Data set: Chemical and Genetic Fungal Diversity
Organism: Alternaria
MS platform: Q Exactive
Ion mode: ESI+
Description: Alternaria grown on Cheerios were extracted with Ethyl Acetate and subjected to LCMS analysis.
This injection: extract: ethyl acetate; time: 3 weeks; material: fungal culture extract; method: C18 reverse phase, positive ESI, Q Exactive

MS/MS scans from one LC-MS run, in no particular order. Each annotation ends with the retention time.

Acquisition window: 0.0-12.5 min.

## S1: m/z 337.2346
55.0545  38 <C4H7+> | 57.0337  29 <C3H5O+> | 67.0543  104 <C5H7+> | 69.0699  73 <C5H9+> | 79.0541  26 <C6H7+> | 81.0698  131 <C6H9+> | 83.0854  51 <C6H11+> | 91.0541  17 <C7H7+> | 93.0698  39 <C7H9+> | 95.0854  108 <C7H11+> | 97.1011  32 <C7H13+> | 107.0854  37 <C8H11+> | 109.1011  56 <C8H13+> | 119.0853  20 <C9H11+> | 121.1010  33 | 123.1167  32 <C9H15+> | 133.1010  27 <C10H13+> | 135.1166  25 <C10H15+> | 147.1166  17 <C11H15+> | 240.9663  16 | 277.2160  23 <C18H29O2+ loss of H5NaO2> | 337.2342  1000 <C18H34NaO4+ precursor>
Assignment: Ion formula probably C18H34NaO4+. Retention time: 375 s.

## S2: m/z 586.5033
57.0701  151 <C4H9+> | 67.0543  318 <C5H7+> | 69.0699  263 <C5H9+> | 71.0855  349 <C5H11+> | 81.0698  333 <C6H9+> | 83.0854  266 <C6H11+> | 93.0698  162 <C7H9+> | 95.0854  315 <C7H11+> | 97.1011  375 <C7H13+> | 99.0803  347 <C6H11O+> | 107.0853  182 <C8H11+> | 109.1011  247 <C8H13+> | 125.0959  436 <C8H13O+> | 135.1166  136 <C10H15+> | 151.1116  285 <C10H15O+> | 160.0755  179 <C10H10NO+> | 161.1323  236 <C12H17+> | 173.1170  176 <C9H17O3+> | 179.1430  216 <C12H19O+> | 189.1119  533 <C9H17O4+> | 277.2158  1000 <C18H29O2+> | 295.2262  317 <C18H31O3+>
Assignment: C34H68NO6+; most likely C34H64O6 as [M+NH4]+. No structure assigned. Class: Fatty Acyls. Retention time: 554 s.

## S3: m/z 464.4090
55.0545  16 | 57.0701  38 <C4H9+> | 62.0602  196 <C2H8NO+> | 67.0543  44 <C5H7+> | 69.0699  28 | 81.0698  98 <C6H9+> | 83.0854  41 <C6H11+> | 84.0807  42 <C5H10N+> | 85.0647  88 <C5H9O+> | 95.0854  61 <C7H11+> | 102.0912  210 <C5H12NO+> | 109.1011  36 <C8H13+> | 123.1166  68 <C9H15+> | 128.1069  17 | 184.1700  16 | 307.2625  261 <C20H35O2+> | 308.2657  28 | 324.2890  111 <C20H38NO2+> | 364.3203  720 <C23H42NO2+> | 365.3237  98 | 408.3454  17 | 464.4088  1000 <C29H54NO3+ precursor>
Assignment: C29H54NO3+; most likely C29H53NO3 as [M+H]+. No structure assigned. Class: Fatty Acyls. Retention time: 423 s.
Structure candidates for C29H53NO3 [M+H]+, most likely first: CCCCCC=CCC=CCCCCCCCC(=O)OCCN1C(C)(C)CC(O)CC1(C)C (in silico): 0.20; none of these: 0.80

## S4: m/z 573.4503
67.0543  685 <C5H7+> | 69.0699  592 <C5H9+> | 71.0855  394 | 79.0542  409 | 81.0698  996 <C6H9+> | 93.0698  702 <C7H9+> | 95.0854  1000 <C7H11+> | 97.1011  394 <C7H13+> | 105.0697  368 <C8H9+> | 107.0854  564 <C8H11+> | 109.1011  635 <C8H13+> | 119.0853  435 <C9H11+> | 121.1010  854 | 135.1167  422 <C10H15+> | 139.1116  460 <C9H15O+> | 147.1165  376 <C11H15+> | 161.1322  420 <C12H17+> | 261.2212  436 <C18H29O+> | 277.2159  494 <C18H29O2+> | 387.3247  365 | 555.4429  678 | 573.4462  666 <C36H61O5+ precursor>
Assignment: Level 3: related to the [M+H]+ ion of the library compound, CC(=O)OC(C)(C)C1CCC(C)(C2CCC3(C)C2CCC2C4(C)CCC(O)C(C)(C)C4CCC23C)O1, with +C4H6O (+70.0419 Da). Ion C36H61O5+, neutral C36H60O5. The formula is firmer than the structure. Retention time: 460 s.

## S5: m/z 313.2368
57.0701  379 <C4H9+> | 67.0543  211 <C5H7+> | 69.0699  198 <C5H9+> | 71.0855  719 <C5H11+> | 81.0699  302 <C6H9+> | 83.0854  248 <C6H11+> | 85.1011  188 <C6H13+> | 91.0542  185 <C7H7+> | 93.0698  145 <C7H9+> | 95.0854  360 <C7H11+> | 97.1011  171 <C7H13+> | 99.0804  467 <C6H11O+> | 107.0855  144 <C8H11+> | 109.1011  268 <C8H13+> | 135.1168  177 <C10H15+> | 141.1273  579 | 151.1116  140 <C10H15O+> | 161.1323  145 <C12H17+> | 163.1115  164 <C11H15O+> | 169.1221  264 <C10H17O2+> | 277.2159  634 <C18H29O2+ loss of 2 H2O> | 295.2265  1000 <C18H31O3+ loss of H2O>
Assignment: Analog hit: FA 18:1;O2 | [M+H-H2O]+ | delta +15.9949 | +O. That gives C18H33O4+. Probably an extra oxygen (hydroxylated or oxidized form); the site is not known. The link is tentative. Retention time: 487 s.

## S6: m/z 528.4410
62.0602  286 <C2H8NO+> | 67.0542  52 <C5H7+> | 69.0699  45 <C5H9+> | 79.0542  43 <C6H7+> | 81.0698  50 <C6H9+> | 83.0854  32 | 93.0697  46 <C7H9+> | 95.0854  55 <C7H11+> | 107.0853  63 <C8H11+> | 109.1010  82 <C8H13+> | 121.1010  111 | 187.1477  52 <C14H19+> | 205.1584  105 <C14H21O+> | 229.1429  58 | 304.2626  73 <C20H34NO+> | 306.2785  1000 <C20H36NO+> | 307.2826  88 | 324.2890  89 <C20H38NO2+> | 339.2889  61 <C21H39O3+> | 493.3869  43 | 510.4300  64 <C34H56NO2+ loss of H2O> | 528.4415  240 <C34H58NO3+ precursor>
Assignment: Ion C34H58NO3+; neutral C34H57NO3, RDBE 7; structure open. Retention time: 550 s.

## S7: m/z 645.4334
71.0854  15 | 81.0696  11 | 99.0439  10 | 135.0808  9 | 138.0915  21 | 177.0884  17 | 195.0990  14 | 207.0985  14 | 315.1916  12 | 317.2085  55 <C18H30NaO3+> | 333.2030  509 <C18H30NaO4+> | 334.2061  49 | 335.2186  724 <C18H32NaO4+> | 336.2219  68 | 627.4186  26 | 645.4318  1000 <C36H62NaO8+ precursor>
Assignment: C36H62NaO8+; most likely C36H62O8 as [M+Na]+. No structure assigned. Retention time: 448 s.

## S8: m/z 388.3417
55.0544  55 <C4H7+> | 57.0701  148 <C4H9+> | 69.0699  27 | 71.0855  225 <C5H11+> | 81.0699  21 | 83.0491  32 | 95.0854  28 | 101.0597  299 <C5H9O2+> | 111.0440  315 <C6H7O2+> | 129.0545  716 <C6H9O3+> | 130.0582  29 | 137.0596  23 | 147.0650  1000 <C6H11O4+> | 148.0687  33 | 170.1172  20 | 214.1073  94 | 215.1100  27 | 241.1790  45 | 259.1905  56 <C14H27O4+>
Assignment: Composition C22H46NO4+; not identified further. Retention time: 557 s.

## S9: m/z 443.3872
62.0602  320 | 69.0699  209 <C5H9+> | 81.0698  282 <C6H9+> | 83.0854  140 <C6H11+> | 95.0854  319 <C7H11+> | 102.0912  268 | 107.0853  187 <C8H11+> | 109.1011  375 <C8H13+> | 121.1010  170 | 123.1167  229 <C9H15+> | 127.1115  174 <C8H15O+> | 135.1167  223 <C10H15+> | 149.1323  182 <C11H17+> | 163.1478  139 <C12H19+> | 283.2628  147 <C18H35O2+> | 284.2661  431 | 285.2692  493 | 302.2957  138 <C22H38+•> | 340.3201  133 | 341.3235  529 | 342.3266  1000 <C25H42+•> | 343.3301  150
Assignment: Composition C30H51O2+; not identified further. Retention time: 440 s.
Structure candidates for C30H50O2 [M+H]+, most likely first: Betulin, C=C(C)C1CCC2(CO)CCC3(C)C(CCC4C5(C)CCC(O)C(C)(C)C5CCC43C)C12: 0.06; Dipterocarpol, CC(C)=CCCC(C)(O)C1CCC2(C)C1CCC1C3(C)CCC(=O)C(C)(C)C3CCC12C: 0.05; Cycloart-25-ene-3|A,24-diol, C=C(C)C(O)CCC(C)C1CCC2(C)C3CCC4C(C)(C)C(O)CCC45CC35CCC12C: 0.04; none of these: 0.85

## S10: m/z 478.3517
57.0702  269 <C4H9+> | 69.0699  1000 <C5H9+> | 81.0698  345 <C6H9+> | 83.0854  753 <C6H11+> | 93.0698  304 <C7H9+> | 95.0854  332 <C7H11+> | 107.0853  233 <C8H11+> | 109.1011  224 <C8H13+> | 121.0646  405 <C8H9O+> | 121.1012  202 | 125.1322  275 <C9H17+> | 133.1011  191 <C10H13+> | 139.0753  201 <C8H11O2+> | 173.0956  224 <C12H13O+> | 191.1064  474 <C12H15O2+> | 245.1536  230 <C16H21O2+> | 303.2313  236 <C20H31O2+> | 305.2470  881 <C20H33O2+> | 397.3089  336 <C27H41O2+ loss of CH7NO3> | 425.3042  596 <C28H41O3+ loss of 2 H2O + NH3> | 443.3145  685 <C28H43O4+ loss of H2O + NH3> | 461.3246  337 <C28H45O5+ loss of NH3>
Assignment: Composition C28H48NO5+; not identified further. Retention time: 427 s.

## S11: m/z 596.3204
120.0442  79 <C7H6NO+> | 132.0442  365 <C8H6NO+> | 135.0802  1000 <C9H11O+> | 148.0753  88 <C9H10NO+> | 150.0547  520 <C8H8NO2+> | 158.0598  168 <C10H8NO+> | 173.0958  948 <C12H13O+> | 176.0703  248 <C10H10NO2+> | 177.0879  136 | 189.0908  79 <C12H13O2+> | 191.1064  106 <C12H15O2+> | 194.0810  138 <C10H12NO3+> | 207.0987  117 | 253.1426  157 <C14H21O4+> | 292.1328  85 <C19H18NO2+> | 305.1528  80 <C21H21O2+> | 309.2054  461 <C18H29O4+> | 310.1432  425 <C19H20NO3+> | 327.1587  115 <C20H23O4+> | 328.1562  88 | 578.3098  213 <C34H44NO7+ loss of H2O> | 596.3205  166 <C34H46NO8+ precursor>
Assignment: C34H46NO8+; most likely C34H45NO8 as [M+H]+. No structure assigned. Retention time: 405 s.

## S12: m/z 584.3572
69.0699  140 <C5H9+> | 81.0698  135 <C6H9+> | 95.0855  116 <C7H11+> | 107.0854  130 <C8H11+> | 134.0448  153 <C4H8NO4+> | 137.0597  132 <C8H9O2+> | 150.0548  183 <C8H8NO2+> | 268.1692  1000 <C18H22NO+> | 286.1796  211 <C18H24NO2+> | 292.1542  134 <C16H22NO4+> | 293.2105  211 <C18H29O3+> | 392.1841  134 | 410.1951  287 <C24H28NO5+> | 428.2060  292 <C24H30NO6+> | 432.2889  299 <C29H38NO2+> | 446.2159  266 <C24H32NO7+> | 450.3017  119 | 530.3258  385 <C34H44NO4+ loss of 3 H2O> | 548.3365  309 <C34H46NO5+ loss of 2 H2O> | 566.3458  661 <C34H48NO6+ loss of H2O> | 567.3462  126 | 584.3566  676 <C34H50NO7+ precursor>
Assignment: Ion formula probably C34H50NO7+. Retention time: 442 s.

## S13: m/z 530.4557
62.0602  195 <C2H8NO+> | 67.0543  104 <C5H7+> | 69.0699  63 <C5H9+> | 79.0542  49 <C6H7+> | 81.0698  112 <C6H9+> | 83.0855  44 <C6H11+> | 93.0698  83 <C7H9+> | 95.0854  97 <C7H11+> | 107.0854  71 <C8H11+> | 109.1010  52 <C8H13+> | 121.1010  113 | 133.1012  43 <C10H13+> | 135.1164  37 | 149.1322  48 <C11H17+> | 187.1475  52 <C14H19+> | 205.1585  113 <C14H21O+> | 220.0941  34 | 308.2942  1000 <C20H38NO+> | 309.2998  107 | 316.1877  72 | 326.3046  148 <C20H40NO2+> | 530.4559  91 <C34H60NO3+ precursor>
Assignment: Formula only (level 4): C34H59NO3, [M+H]+. Retention time: 572 s.

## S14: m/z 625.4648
67.0543  148 <C5H7+> | 71.0855  271 <C5H11+> | 81.0698  219 <C6H9+> | 83.0854  129 <C6H11+> | 93.0698  118 <C7H9+> | 95.0855  199 <C7H11+> | 97.1011  184 <C7H13+> | 99.0804  364 <C6H11O+> | 107.0854  135 <C8H11+> | 125.0960  241 <C8H13O+> | 135.1168  109 <C10H15+> | 141.1273  156 <C9H17O+> | 151.1117  173 <C10H15O+> | 161.1322  158 <C12H17+> | 163.1115  130 <C11H15O+> | 169.1222  118 <C10H17O2+> | 189.1120  227 <C9H17O4+> | 277.2159  622 <C18H29O2+> | 295.2263  1000 <C18H31O3+> | 313.2369  111 <C18H33O4+> | 315.1928  117 | 431.2547  126
Assignment: Composition C36H65O8+; not identified further. Retention time: 394 s.

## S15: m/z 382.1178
67.0542  15 | 69.0699  20 | 81.0698  24 | 83.0856  12 | 95.0854  23 | 107.0856  12 | 109.1009  16 | 121.1012  13 | 130.0287  26 | 135.0804  13 | 148.0390  36 | 156.0357  15 | 173.0961  14 | 191.1068  25 | 235.0861  69 <C15H11N2O+> | 335.1876  14 | 341.2060  21 | 360.6805  32 | 361.1812  15 | 364.1073  1000 <C23H14N3O2+ loss of H2O> | 365.1101  149 | 382.1177  442 <C23H16N3O3+ precursor>
Assignment: C23H16N3O3+; most likely C23H15N3O3 as [M+H]+. No structure assigned. Retention time: 386 s.

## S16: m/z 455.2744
55.0544  14 <C4H7+> | 57.0701  27 <C4H9+> | 67.0542  14 <C5H7+> | 69.0699  109 <C5H9+> | 71.0853  13 <C5H11+> | 81.0697  34 <C6H9+> | 83.0854  44 <C6H11+> | 93.0695  17 <C7H9+> | 95.0854  37 <C7H11+> | 97.0644  16 <C6H9O+> | 107.0853  23 <C8H11+> | 109.1007  19 <C8H13+> | 121.1007  18 | 123.1164  18 <C9H15+> | 137.0592  17 <C8H9O2+> | 151.0389  55 <C8H7O3+> | 167.0791  53 | 253.1945  17 <C19H25+> | 284.1613  15 <C15H24O5+•> | 413.3079  23 | 437.2633  42 | 455.2745  1000 <C26H40NaO5+ precursor>
Assignment: C26H40NaO5+; most likely C26H40O5 as [M+Na]+. No structure assigned. Retention time: 429 s.

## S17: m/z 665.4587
195.0990  9 | 317.2082  12 | 335.2186  264 <C18H32NaO4+> | 336.2223  31 | 337.2352  10 | 351.2141  68 <C18H32NaO5+> | 352.2186  12 | 353.2291  822 <C18H34NaO5+> | 354.2326  78 | 369.2009  17 | 647.4478  129 <C36H64NaO8+ loss of H2O> | 648.4492  24 | 665.4585  1000 <C36H66NaO9+ precursor>
Assignment: C36H66NaO9+; most likely C36H66O9 as [M+Na]+. No structure assigned. Class: Fatty Acyls. Retention time: 393 s.
